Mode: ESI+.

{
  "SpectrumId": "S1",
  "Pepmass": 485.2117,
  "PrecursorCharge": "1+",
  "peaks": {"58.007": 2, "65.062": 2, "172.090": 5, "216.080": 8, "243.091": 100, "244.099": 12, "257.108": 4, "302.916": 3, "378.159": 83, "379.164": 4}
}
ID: Not annotated. Elutes at 298 s.

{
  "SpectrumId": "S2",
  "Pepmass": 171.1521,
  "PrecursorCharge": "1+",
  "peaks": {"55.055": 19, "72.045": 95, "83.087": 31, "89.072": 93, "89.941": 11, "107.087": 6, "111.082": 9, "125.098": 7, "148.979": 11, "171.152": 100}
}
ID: No confident match or formula. Elutes at 302 s.

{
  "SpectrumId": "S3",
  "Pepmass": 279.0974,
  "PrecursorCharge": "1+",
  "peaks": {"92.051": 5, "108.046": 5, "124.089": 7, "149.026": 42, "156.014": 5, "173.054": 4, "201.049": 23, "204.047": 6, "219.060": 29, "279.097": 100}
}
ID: No confident match or formula. Elutes at 308 s.

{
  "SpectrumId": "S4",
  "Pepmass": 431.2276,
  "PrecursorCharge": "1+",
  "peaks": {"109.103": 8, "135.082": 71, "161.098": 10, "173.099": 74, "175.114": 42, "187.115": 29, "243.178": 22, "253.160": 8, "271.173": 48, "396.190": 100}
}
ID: Unknown. Elutes at 312 s.

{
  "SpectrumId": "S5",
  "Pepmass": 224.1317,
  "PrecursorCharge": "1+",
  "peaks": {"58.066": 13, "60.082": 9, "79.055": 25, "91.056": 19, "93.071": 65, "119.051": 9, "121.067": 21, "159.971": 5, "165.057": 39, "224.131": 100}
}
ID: Unknown. Elutes at 313 s.

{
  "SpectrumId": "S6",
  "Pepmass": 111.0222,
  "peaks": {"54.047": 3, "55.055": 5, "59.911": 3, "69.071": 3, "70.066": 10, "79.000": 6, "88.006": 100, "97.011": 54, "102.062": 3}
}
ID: Not annotated. Elutes at 323 s.

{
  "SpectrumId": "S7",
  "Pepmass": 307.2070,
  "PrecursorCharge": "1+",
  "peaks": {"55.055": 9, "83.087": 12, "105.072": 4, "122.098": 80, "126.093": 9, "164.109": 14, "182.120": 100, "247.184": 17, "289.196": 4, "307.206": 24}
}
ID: Unknown. Elutes at 323 s.

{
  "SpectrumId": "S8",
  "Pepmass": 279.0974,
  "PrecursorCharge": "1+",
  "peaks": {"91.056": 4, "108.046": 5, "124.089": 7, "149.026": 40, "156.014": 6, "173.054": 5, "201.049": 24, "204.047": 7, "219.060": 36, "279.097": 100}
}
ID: No confident match or formula. Elutes at 335 s.

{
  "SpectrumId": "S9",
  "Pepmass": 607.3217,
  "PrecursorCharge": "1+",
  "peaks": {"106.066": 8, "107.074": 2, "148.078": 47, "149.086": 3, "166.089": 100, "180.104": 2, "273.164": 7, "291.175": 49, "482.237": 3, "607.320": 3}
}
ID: Unassigned. Elutes at 341 s.

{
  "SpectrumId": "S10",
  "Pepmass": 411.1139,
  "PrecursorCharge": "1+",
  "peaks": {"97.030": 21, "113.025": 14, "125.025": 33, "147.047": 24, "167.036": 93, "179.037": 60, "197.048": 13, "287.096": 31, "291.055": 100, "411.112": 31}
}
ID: No confident match or formula. Elutes at 343 s.

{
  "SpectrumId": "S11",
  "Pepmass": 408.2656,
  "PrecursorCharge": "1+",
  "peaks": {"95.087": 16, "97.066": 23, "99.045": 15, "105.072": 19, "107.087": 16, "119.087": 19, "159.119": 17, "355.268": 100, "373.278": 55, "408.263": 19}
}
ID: No annotation. Elutes at 347 s.

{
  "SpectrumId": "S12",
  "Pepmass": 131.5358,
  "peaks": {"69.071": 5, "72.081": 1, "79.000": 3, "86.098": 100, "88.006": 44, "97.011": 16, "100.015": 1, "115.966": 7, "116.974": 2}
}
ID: No annotation. Elutes at 354 s.

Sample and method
Organism or sample type: Mus musculus
Instrument: Q Exactive
Study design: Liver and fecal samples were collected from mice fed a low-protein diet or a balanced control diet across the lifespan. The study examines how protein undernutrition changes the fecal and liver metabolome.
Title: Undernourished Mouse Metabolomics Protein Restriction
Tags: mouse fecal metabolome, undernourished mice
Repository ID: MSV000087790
